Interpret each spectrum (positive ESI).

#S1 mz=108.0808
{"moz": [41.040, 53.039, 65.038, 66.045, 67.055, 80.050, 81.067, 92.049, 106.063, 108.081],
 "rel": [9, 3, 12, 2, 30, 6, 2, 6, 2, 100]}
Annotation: 2,6-Dimethylpyridine, C7H9N, [M+H]+, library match (level 2). SMILES c1ccc(C)nc1C. Compound class: Pyridines and derivatives.

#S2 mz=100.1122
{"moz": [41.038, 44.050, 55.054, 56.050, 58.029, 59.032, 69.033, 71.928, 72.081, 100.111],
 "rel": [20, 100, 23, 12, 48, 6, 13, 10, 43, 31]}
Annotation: Likely formula C6H13N ([M+H]+, ion C6H14N+).
Chance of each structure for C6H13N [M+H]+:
  CC1CCCCN1 (0.13)
  Cyclohexylamine, NC1CCCCC1 (0.06)
  2,5-dimethylpyrrolidine, CC1CCC(C)N1 (0.03)
  not listed (0.78)

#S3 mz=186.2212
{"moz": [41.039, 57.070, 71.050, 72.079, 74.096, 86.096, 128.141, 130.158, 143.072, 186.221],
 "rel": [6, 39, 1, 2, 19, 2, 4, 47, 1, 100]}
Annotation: Composition C12H28N+; not identified further. Class: Organonitrogen compounds.

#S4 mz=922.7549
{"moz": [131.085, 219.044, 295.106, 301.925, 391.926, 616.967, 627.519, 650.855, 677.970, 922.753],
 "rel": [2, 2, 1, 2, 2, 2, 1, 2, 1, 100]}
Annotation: Not annotated.

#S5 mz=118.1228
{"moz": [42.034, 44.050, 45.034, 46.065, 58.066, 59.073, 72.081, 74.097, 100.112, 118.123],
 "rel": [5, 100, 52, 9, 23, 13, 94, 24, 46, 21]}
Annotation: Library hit: N,N-Diethylethanolamine; C6H15NO; [M+H]+; CCN(CC)CCO. Class: Organonitrogen compounds.

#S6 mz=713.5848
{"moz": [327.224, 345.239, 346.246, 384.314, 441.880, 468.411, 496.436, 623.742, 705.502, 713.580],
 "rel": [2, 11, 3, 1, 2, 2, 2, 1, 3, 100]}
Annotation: Not annotated.

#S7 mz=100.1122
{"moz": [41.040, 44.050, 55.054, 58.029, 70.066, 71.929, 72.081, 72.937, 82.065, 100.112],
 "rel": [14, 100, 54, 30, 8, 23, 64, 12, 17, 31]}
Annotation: Likely formula C6H13N ([M+H]+, ion C6H14N+).
Chance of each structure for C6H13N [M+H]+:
  CC1CCCCN1 (0.13)
  Cyclohexylamine, NC1CCCCC1 (0.06)
  2,5-dimethylpyrrolidine, CC1CCC(C)N1 (0.03)
  not listed (0.78)

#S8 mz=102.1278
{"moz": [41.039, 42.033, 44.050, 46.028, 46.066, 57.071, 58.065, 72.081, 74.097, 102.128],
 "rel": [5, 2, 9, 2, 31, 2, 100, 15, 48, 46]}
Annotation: Composition C6H16N+; not identified further. Class: Organonitrogen compounds.

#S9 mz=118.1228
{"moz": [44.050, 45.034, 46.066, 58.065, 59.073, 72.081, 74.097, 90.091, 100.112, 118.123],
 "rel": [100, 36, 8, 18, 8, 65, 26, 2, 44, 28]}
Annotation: [M+H]+ of N,N-Diethylethanolamine (C6H15NO); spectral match. CCN(CC)CCO. Belongs to Organic nitrogen compounds / Organonitrogen compounds.

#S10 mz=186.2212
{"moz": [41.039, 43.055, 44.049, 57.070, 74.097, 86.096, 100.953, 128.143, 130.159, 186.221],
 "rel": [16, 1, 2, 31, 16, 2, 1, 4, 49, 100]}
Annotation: Putatively Tributylamine (C12H27N, [M+H]+): CCCCN(CCCC)CCCC.

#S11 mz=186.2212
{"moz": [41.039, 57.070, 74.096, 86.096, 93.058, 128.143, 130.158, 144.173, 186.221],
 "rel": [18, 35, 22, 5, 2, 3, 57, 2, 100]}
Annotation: Tributylamine, C12H27N, [M+H]+, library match (level 2). SMILES CCCCN(CCCC)CCCC.

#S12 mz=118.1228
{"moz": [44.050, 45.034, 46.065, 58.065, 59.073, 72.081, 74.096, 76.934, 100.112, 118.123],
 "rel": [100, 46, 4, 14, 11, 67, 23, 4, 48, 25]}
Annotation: Putatively N,N-Diethylethanolamine (C6H15NO, [M+H]+): CCN(CC)CCO. Belongs to Organonitrogen compounds.

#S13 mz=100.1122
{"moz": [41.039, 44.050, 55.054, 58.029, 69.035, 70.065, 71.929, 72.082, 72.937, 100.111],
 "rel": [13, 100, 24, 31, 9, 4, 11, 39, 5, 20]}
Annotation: Likely formula C6H13N ([M+H]+, ion C6H14N+).
Chance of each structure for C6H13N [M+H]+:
  CC1CCCCN1 (0.13)
  Cyclohexylamine, NC1CCCCC1 (0.06)
  2,5-dimethylpyrrolidine, CC1CCC(C)N1 (0.03)
  not listed (0.78)

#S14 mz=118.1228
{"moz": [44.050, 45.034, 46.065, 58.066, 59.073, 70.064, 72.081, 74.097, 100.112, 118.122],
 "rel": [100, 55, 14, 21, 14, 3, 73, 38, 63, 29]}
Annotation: Level 2: N,N-Diethylethanolamine | C6H15NO | [M+H]+ | CCN(CC)CCO. Compound class: Organic nitrogen compounds > Organonitrogen compounds.

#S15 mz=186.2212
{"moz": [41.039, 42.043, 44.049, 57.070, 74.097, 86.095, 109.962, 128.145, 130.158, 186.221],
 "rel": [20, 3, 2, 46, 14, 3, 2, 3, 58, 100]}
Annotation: Composition C12H28N+; not identified further. Class: Organonitrogen compounds.

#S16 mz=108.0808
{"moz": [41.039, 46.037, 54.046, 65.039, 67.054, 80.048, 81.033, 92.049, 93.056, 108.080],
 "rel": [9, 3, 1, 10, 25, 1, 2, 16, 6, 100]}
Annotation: C7H9N, seen as [M+H]+. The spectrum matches 2,6-Dimethylpyridine, Cc1cccc(C)n1 (MSI level 2). Belongs to Organoheterocyclic compounds > Pyridines and derivatives.

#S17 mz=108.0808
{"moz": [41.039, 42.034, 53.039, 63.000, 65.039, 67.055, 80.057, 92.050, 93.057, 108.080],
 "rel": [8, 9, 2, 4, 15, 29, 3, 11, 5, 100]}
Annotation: 2,6-Dimethylpyridine, C7H9N, [M+H]+, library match (level 2). SMILES Cc1cccc(C)n1. Compound class: Pyridines and derivatives.

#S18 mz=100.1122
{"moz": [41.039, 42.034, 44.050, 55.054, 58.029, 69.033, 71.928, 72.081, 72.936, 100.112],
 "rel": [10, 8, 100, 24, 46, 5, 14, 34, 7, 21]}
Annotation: Likely formula C6H13N ([M+H]+, ion C6H14N+).
Chance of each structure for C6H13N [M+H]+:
  CC1CCCCN1 (0.13)
  Cyclohexylamine, NC1CCCCC1 (0.06)
  2,5-dimethylpyrrolidine, CC1CCC(C)N1 (0.03)
  not listed (0.78)

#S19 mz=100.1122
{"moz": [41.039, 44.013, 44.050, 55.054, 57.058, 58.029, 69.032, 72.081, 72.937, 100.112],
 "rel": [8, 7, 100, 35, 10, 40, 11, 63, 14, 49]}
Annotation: Likely formula C6H13N ([M+H]+, ion C6H14N+).
Chance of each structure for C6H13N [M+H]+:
  CC1CCCCN1 (0.13)
  Cyclohexylamine, NC1CCCCC1 (0.06)
  2,5-dimethylpyrrolidine, CC1CCC(C)N1 (0.03)
  not listed (0.78)

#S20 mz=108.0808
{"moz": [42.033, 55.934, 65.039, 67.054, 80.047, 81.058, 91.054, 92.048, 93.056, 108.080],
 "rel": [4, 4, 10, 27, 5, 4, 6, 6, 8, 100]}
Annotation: Tentative: 2,6-Dimethylpyridine (C7H9N, [M+H]+), Cc1cccc(C)n1, or a close isomer. Belongs to Organoheterocyclic compounds > Pyridines and derivatives.

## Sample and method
Source: Homo sapiens
Acquired on: 6545 Q-TOF LC/MS
Title: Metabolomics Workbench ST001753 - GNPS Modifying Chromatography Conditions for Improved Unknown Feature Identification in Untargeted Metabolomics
Tags: GNPS
Repository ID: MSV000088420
